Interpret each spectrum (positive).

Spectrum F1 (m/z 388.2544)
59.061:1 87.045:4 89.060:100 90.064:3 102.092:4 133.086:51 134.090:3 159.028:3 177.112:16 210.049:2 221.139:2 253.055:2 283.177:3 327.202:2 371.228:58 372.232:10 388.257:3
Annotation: Best structure, with high confidence: Octaethylene glycol, OCCOCCOCCOCCOCCOCCOCCOCCO (C16H34O9, [M+NH4]+). Estimated probability 0.91. Observed at 1.7 min.
Ranked candidates for C16H34O9 [M+NH4]+: 91% Octaethylene glycol, OCCOCCOCCOCCOCCOCCOCCOCCO; 9% something else
Assigned peaks: 388.257 precursor; 371.228 C16H35O9+; 177.112 C8H17O4+; 133.086 C6H13O3+; 89.060 C4H9O2+

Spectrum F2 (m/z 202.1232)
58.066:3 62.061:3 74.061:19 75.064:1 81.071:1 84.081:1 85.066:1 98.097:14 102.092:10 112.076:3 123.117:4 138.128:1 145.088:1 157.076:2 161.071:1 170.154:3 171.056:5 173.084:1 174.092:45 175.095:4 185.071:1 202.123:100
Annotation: Likely formula C13H15NO ([M+H]+, ion C13H16NO+). Likely class: Quinolines and derivatives. Estimated probability 0.74. Observed at 1.8 min.
Ranked candidates for C13H15NO [M+H]+: 33% 6-ethoxy-2,4-dimethylquinoline, CCOc1ccc2nc(C)cc(C)c2c1; 67% something else
Assigned peaks: 202.123 precursor; 174.092 C11H12NO+; 112.076 C6H10NO+; 102.092 C5H12NO+; 98.097 C6H12N+; 74.061 C3H8NO+; 62.061 C2H8NO+; 58.066 C3H8N+

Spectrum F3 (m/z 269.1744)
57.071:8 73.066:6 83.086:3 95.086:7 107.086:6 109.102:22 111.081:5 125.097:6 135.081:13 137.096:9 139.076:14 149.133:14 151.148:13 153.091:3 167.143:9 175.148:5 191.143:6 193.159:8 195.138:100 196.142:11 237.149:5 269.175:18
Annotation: Likely formula C15H24O4 ([M+H]+, ion C15H25O4+). Estimated probability 0.91. Observed at 2.3 min.
Assigned peaks: 269.175 precursor; 237.149 C14H21O3+; 195.138 C12H19O2+; 193.159 C13H21O+; 191.143 C13H19O+; 175.148 C13H19+; 167.143 C11H19O+; 151.148 C11H19+; 149.133 C11H17+; 139.076 C8H11O2+; 137.096 C9H13O+; 135.081 C9H11O+; 125.097 C8H13O+; 111.081 C7H11O+; 109.102 C8H13+; 107.086 C8H11+; 95.086 C7H11+; 73.066 C4H9O+; 57.071 C4H9+

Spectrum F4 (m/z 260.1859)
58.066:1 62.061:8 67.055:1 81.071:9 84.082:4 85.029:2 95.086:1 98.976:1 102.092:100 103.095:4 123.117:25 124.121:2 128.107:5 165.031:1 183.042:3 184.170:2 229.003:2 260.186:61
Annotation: The ion is C13H26NO4+. Estimated probability 0.96. Observed at 1.7 min.
Assigned peaks: 260.186 precursor; 128.107 C7H14NO+; 123.117 C9H15+; 102.092 C5H12NO+; 84.082 C5H10N+; 81.071 C6H9+; 62.061 C2H8NO+

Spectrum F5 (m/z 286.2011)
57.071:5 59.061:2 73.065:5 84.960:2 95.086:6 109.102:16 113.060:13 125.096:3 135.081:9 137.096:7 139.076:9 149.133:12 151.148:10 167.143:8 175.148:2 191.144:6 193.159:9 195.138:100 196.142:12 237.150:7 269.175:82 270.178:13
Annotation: The ion is C15H28NO4+. Estimated probability 1.00. Observed at 2.3 min.
Assigned peaks: 269.175 C15H25O4+; 237.150 C14H21O3+; 195.138 C12H19O2+; 193.159 C13H21O+; 191.144 C13H19O+; 167.143 C11H19O+; 151.148 C11H19+; 149.133 C11H17+; 139.076 C8H11O2+; 137.096 C9H13O+; 135.081 C9H11O+; 113.060 C6H9O2+; 109.102 C8H13+; 95.086 C7H11+; 73.065 C4H9O+; 57.071 C4H9+

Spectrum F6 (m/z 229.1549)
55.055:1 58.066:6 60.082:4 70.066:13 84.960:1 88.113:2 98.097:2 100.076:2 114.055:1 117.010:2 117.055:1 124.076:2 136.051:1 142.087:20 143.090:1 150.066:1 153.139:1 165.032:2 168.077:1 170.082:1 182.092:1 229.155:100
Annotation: The ion is C11H21N2O3+. Estimated probability 0.94. Observed at 1.7 min.
Ranked candidates for C11H20N2O3 [M]+: 17% Tmap, CC(C(=O)N1CCCC1C(=O)[O-])[N+](C)(C)C; 83% something else
Assigned peaks: 229.155 precursor; 170.082 C8H12NO3+; 153.139 C9H17N2+; 142.087 C7H12NO2+; 124.076 C7H10NO+; 117.055 C5H9O3+; 114.055 C5H8NO2+; 100.076 C5H10NO+; 98.097 C6H12N+; 88.113 C5H14N+; 70.066 C4H8N+; 60.082 C3H10N+; 58.066 C3H8N+; 55.055 C4H7+

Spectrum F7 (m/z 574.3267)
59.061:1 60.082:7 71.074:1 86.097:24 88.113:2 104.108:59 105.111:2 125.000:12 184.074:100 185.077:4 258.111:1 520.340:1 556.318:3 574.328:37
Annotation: The ion is C26H54ClNO8P+. Estimated probability 0.90. Observed at 2.2 min.
Ranked candidates for C26H54ClNO8P [M]+: 14% CCCCCCCCC(O)C(Cl)CCCCCCCC(=O)OC(CO)CO[P+]([O-])(O)OCC[N+](C)(C)C; 86% something else
Assigned peaks: 574.328 precursor; 104.108 C5H14NO+; 86.097 C5H12N+; 60.082 C3H10N+

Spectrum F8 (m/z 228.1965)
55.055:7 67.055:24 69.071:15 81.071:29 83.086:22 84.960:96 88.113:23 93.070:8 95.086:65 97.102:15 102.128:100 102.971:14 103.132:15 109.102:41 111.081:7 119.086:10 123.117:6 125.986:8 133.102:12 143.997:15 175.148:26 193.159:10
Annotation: The ion is C13H26NO2+. Estimated probability 0.92. Observed at 1.9 min.
Assigned peaks: 193.159 C13H21O+; 175.148 C13H19+; 133.102 C10H13+; 123.117 C9H15+; 119.086 C9H11+; 111.081 C7H11O+; 109.102 C8H13+; 102.128 C6H16N+; 97.102 C7H13+; 95.086 C7H11+; 93.070 C7H9+; 88.113 C5H14N+; 83.086 C6H11+; 81.071 C6H9+; 69.071 C5H9+; 67.055 C5H7+; 55.055 C4H7+

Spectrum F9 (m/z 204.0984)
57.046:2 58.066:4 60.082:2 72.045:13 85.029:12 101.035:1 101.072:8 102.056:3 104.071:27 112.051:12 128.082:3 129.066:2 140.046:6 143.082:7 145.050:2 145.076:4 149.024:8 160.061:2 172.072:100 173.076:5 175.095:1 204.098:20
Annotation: The ion is C7H14N3O4+. Estimated probability 0.94. Observed at 1.7 min.
Assigned peaks: 204.098 precursor; 172.072 C6H10N3O3+; 143.082 C6H11N2O2+; 140.046 C5H6N3O2+; 112.051 C4H6N3O+; 104.071 C4H10NO2+; 101.072 C4H9N2O+; 85.029 C4H5O2+; 72.045 C3H6NO+; 58.066 C3H8N+

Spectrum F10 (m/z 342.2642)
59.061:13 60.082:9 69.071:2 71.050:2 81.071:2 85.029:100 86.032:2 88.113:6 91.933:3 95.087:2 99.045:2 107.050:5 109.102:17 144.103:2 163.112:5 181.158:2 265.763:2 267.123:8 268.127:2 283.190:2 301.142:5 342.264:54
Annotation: [M+H]+ of CAR 12:1, C19H35NO4 (rule-based lipid annotation). The chain is known only by its carbons and double bonds. Observed at 2.1 min.
Assigned peaks: 342.264 precursor; 163.112 C11H15O+; 109.102 C8H13+; 107.050 C7H7O+; 88.113 C5H14N+; 85.029 C4H5O2+; 60.082 C3H10N+

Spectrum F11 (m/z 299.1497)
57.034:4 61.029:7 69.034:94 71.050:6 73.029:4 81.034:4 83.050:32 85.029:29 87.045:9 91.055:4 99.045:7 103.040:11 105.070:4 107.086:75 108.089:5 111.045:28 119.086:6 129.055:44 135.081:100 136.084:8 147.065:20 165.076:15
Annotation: Likely formula C15H22O6 ([M+H]+, ion C15H23O6+). Estimated probability 0.98. Observed at 1.8 min.
Ranked candidates for C15H22O6 [M+H]+: 14% Cc1ccc(C2OCC(O)C(C(O)C(O)CO)O2)cc1C; 11% Cc1ccc(C2OC(CO)C(O)C(C(O)CO)O2)cc1C; 5% Cc1ccc(C2OCC(O)C(C(O)C(O)CO)O2)c(C)c1; 70% something else
Assigned peaks: 165.076 C6H13O5+; 147.065 C6H11O4+; 135.081 C9H11O+; 129.055 C6H9O3+; 119.086 C9H11+; 111.045 C6H7O2+; 107.086 C8H11+; 103.040 C4H7O3+; 99.045 C5H7O2+; 91.055 C7H7+; 87.045 C4H7O2+; 85.029 C4H5O2+; 83.050 C5H7O+; 81.034 C5H5O+; 73.029 C3H5O2+; 71.050 C4H7O+; 69.034 C4H5O+; 61.029 C2H5O2+

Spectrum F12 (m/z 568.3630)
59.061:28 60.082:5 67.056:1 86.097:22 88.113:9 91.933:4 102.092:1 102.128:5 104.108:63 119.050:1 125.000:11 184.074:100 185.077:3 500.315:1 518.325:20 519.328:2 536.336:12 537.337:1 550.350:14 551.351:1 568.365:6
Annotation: Likely formula C27H54NO9P ([M+H]+, ion C27H55NO9P+). Estimated probability 0.99. Observed at 2.0 min.
Ranked candidates for C27H54NO9P [M+H]+: 14% COC(=O)CCCCCCCCCCCCCCCCC(=O)OCC(O)COP(=O)([O-])OCC[N+](C)(C)C (in silico); 86% something else
Assigned peaks: 568.365 precursor; 550.350 C27H53NO8P+; 536.336 C26H51NO8P+; 518.325 C26H49NO7P+; 125.000 C2H6O4P+; 104.108 C5H14NO+; 102.128 C6H16N+; 88.113 C5H14N+; 86.097 C5H12N+; 60.082 C3H10N+

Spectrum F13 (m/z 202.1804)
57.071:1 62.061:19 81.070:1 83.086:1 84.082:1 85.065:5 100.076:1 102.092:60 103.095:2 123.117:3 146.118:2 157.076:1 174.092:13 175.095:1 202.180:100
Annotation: C11H23NO2, seen as [M+H]+. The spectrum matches 4-Hydroxy-1-(2-hydroxyethyl)-2,2,6,6-tetramethylpiperidine, CC1(C)CC(O)CC(C)(C)N1CCO (MSI level 2). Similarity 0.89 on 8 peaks. Observed at 1.7 min.
Assigned peaks: 202.180 precursor; 146.118 C7H16NO2+; 123.117 C9H15+; 102.092 C5H12NO+; 85.065 C5H9O+; 84.082 C5H10N+ tetrahydropyridinium (piperidine type); 83.086 C6H11+; 81.070 C6H9+; 62.061 C2H8NO+

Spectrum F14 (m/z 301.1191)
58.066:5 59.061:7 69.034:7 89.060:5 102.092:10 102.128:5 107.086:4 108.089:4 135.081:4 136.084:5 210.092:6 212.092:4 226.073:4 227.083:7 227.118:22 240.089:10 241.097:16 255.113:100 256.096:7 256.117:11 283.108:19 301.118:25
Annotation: The ion is C16H17N2O4+. Estimated probability 1.00. Observed at 1.7 min.
Assigned peaks: 301.118 precursor; 283.108 C16H15N2O3+; 256.096 C15H14NO3+; 255.113 C15H15N2O2+; 241.097 C14H13N2O2+; 227.118 C14H15N2O+; 227.083 C13H11N2O2+; 210.092 C14H12NO+; 135.081 C9H11O+; 107.086 C8H11+; 69.034 C4H5O+; 59.061 C2H7N2+; 58.066 C3H8N+

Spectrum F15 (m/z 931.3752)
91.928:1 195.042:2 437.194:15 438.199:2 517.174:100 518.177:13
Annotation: Unassigned. Observed at 2.2 min.

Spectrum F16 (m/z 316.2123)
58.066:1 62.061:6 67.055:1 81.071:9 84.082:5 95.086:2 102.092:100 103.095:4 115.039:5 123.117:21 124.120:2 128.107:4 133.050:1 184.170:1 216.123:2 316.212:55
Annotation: Likely formula C16H29NO5 ([M+H]+, ion C16H30NO5+). Estimated probability 0.91. Observed at 1.7 min.
Ranked candidates for C16H29NO5 [M+H]+: 11% COC(=O)CCC(=O)OCCN1C(C)(C)CC(O)CC1(C)C; 3% CC1(C)CC(OC(=O)CCCC(=O)O)CC(C)(C)N1CCO (in silico); 3% COC(=O)CCC(=O)OC1CC(C)(C)N(CCO)C(C)(C)C1 (in silico); 83% something else
Assigned peaks: 316.212 precursor; 123.117 C9H15+; 115.039 C5H7O3+; 102.092 C5H12NO+; 84.082 C5H10N+; 81.071 C6H9+; 62.061 C2H8NO+

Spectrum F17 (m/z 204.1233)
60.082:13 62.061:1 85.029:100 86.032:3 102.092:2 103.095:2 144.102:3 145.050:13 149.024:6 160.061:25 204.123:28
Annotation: [M]+, C9H18NO4, C(C(CC(=O)O)OC(C)=O)[N+](C)(C)C, Acetylcarnitine [level 2] Lipid shorthand: CAR 2:0. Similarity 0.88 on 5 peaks. Observed at 1.7 min.
Assigned peaks: 204.123 precursor; 145.050 C6H9O4+; 144.102 C7H14NO2+; 85.029 C4H5O2+ acylcarnitine marker; 60.082 C3H10N+ protonated trimethylamine

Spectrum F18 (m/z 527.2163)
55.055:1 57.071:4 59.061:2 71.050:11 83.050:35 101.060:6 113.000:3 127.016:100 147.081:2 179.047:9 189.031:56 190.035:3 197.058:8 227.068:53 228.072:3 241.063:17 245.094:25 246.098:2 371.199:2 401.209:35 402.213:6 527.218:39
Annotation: Likely formula C22H40O10P2 ([M+H]+, ion C22H41O10P2+). Estimated probability 0.91. Observed at 2.2 min.
Ranked candidates for C22H40O10P2 [M+H]+: 13% COP(=O)(OC)OCC(CO)(CO)COP(=O)(OC)Oc1ccc(C(C)(C)C)cc1C(C)(C)C (in silico); 4% COP(=O)(OC)OCC(CO)(CO)COP(=O)(OC)Oc1c(C(C)(C)C)cccc1C(C)(C)C (in silico); 83% something else
Assigned peaks: 527.218 precursor; 401.209 C20H34O6P+; 245.094 C11H18O4P+; 241.063 C11H14O4P+; 227.068 C7H16O6P+; 197.058 C6H14O5P+; 189.031 C7H10O4P+; 179.047 C6H12O4P+; 127.016 C2H8O4P+; 101.060 C5H9O2+; 83.050 C5H7O+; 71.050 C4H7O+

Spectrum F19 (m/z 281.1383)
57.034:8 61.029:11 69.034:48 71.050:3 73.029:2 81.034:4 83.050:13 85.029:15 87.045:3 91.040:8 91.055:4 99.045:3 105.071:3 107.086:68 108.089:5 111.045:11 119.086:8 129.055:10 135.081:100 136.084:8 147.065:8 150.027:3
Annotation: The ion is C15H21O5+. Estimated probability 1.00. Observed at 2.1 min.
Ranked candidates for C15H22O6 [M+H-H2O]+: 27% Cc1ccc(C2OC(CO)C(O)C(C(O)CO)O2)cc1C; 9% Cc1ccc(C2OCC(O)C(C(O)C(O)CO)O2)cc1C; 7% Cc1ccc(C2OCC(O)C(C(O)C(O)CO)O2)c(C)c1; 57% something else
Assigned peaks: 147.065 C6H11O4+; 135.081 C9H11O+; 129.055 C6H9O3+; 119.086 C9H11+; 111.045 C6H7O2+; 107.086 C8H11+; 91.040 C3H7O3+; 85.029 C4H5O2+; 83.050 C5H7O+; 81.034 C5H5O+; 69.034 C4H5O+; 61.029 C2H5O2+; 57.034 C3H5O+

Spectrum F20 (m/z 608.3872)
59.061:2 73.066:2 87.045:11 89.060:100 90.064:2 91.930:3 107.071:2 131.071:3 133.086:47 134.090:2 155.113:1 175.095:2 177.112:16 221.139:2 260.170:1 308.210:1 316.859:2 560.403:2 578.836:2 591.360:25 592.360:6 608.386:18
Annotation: Formula C26H54O14, ion [M+NH4]+. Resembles HO-PEG13-OH (OCCOCCOCCOCCOCCOCCOCCOCCOCCOCCOCCOCCOCCO) but not peak for peak; possibly an isomer. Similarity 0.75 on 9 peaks. Observed at 1.6 min.
Assigned peaks: 608.386 precursor; 221.139 C10H21O5+; 177.112 C8H17O4+; 133.086 C6H13O3+; 89.060 C4H9O2+; 87.045 C4H7O2+; 73.066 C4H9O+

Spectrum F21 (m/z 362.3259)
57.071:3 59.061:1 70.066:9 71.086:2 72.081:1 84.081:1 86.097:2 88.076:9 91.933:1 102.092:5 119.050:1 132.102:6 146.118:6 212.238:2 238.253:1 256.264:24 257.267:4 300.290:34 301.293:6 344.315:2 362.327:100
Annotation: The ion is C20H44NO4+. Estimated probability 1.00. Observed at 2.2 min.
Assigned peaks: 362.327 precursor; 344.315 C20H42NO3+; 300.290 C18H38NO2+; 256.264 C16H34NO+; 212.238 C14H30N+; 146.118 C7H16NO2+; 132.102 C6H14NO2+; 102.092 C5H12NO+; 88.076 C4H10NO+; 86.097 C5H12N+; 71.086 C5H11+; 70.066 C4H8N+; 57.071 C4H9+

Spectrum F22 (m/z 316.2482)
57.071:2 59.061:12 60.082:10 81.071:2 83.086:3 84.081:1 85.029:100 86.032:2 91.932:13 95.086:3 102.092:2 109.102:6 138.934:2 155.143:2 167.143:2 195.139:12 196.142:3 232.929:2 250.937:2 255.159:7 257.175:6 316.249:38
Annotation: [M+H]+ of CAR 10:0, C17H33NO4 (rule-based lipid annotation). The spectrum gives chain length, not branching or attachment site. Observed at 2.1 min.
Assigned peaks: 316.249 precursor; 257.175 C14H25O4+; 109.102 C8H13+; 85.029 C4H5O2+; 60.082 C3H10N+

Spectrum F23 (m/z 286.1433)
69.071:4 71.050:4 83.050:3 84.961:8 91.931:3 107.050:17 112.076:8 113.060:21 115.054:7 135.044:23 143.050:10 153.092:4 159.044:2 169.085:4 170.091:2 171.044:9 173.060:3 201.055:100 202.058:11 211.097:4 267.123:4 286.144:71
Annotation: Level 3: C17H19NO3 | [M+H]+ | Piperine or isomer | O=C(C=CC=Cc1ccc2c(c1)OCO2)N1CCCCC1. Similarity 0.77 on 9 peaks. Observed at 2.1 min.
Assigned peaks: 286.144 precursor; 201.055 C12H9O3+; 173.060 C11H9O2+; 171.044 C11H7O2+; 159.044 C10H7O2+; 143.050 C10H7O+; 135.044 C8H7O2+; 115.054 C9H7+; 112.076 C6H10NO+; 69.071 C5H9+

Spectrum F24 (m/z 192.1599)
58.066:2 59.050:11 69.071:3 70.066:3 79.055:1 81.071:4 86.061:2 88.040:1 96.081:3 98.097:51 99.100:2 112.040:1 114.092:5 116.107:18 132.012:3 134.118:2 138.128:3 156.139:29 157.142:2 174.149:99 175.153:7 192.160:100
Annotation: Putatively Triisopropanolamine (C9H21NO3, [M+H]+): CC(O)CN(CC(C)O)CC(C)O. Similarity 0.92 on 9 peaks. Observed at 1.7 min.
Assigned peaks: 192.160 precursor; 174.149 C9H20NO2+; 156.139 C9H18NO+; 138.128 C9H16N+; 116.107 C6H14NO+; 114.092 C6H12NO+; 98.097 C6H12N+; 96.081 C6H10N+; 81.071 C6H9+; 59.050 C3H7O+

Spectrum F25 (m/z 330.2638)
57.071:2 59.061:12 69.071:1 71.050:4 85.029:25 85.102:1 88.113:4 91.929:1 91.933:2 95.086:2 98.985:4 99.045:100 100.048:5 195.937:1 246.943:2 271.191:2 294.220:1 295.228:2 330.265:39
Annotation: The ion is C18H36NO4+. Estimated probability 1.00. Observed at 2.1 min.
Assigned peaks: 330.265 precursor; 99.045 C5H7O2+; 85.029 C4H5O2+; 71.050 C4H7O+

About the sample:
Organism: Homo sapiens
Instrument: Q-Exactive
Preparation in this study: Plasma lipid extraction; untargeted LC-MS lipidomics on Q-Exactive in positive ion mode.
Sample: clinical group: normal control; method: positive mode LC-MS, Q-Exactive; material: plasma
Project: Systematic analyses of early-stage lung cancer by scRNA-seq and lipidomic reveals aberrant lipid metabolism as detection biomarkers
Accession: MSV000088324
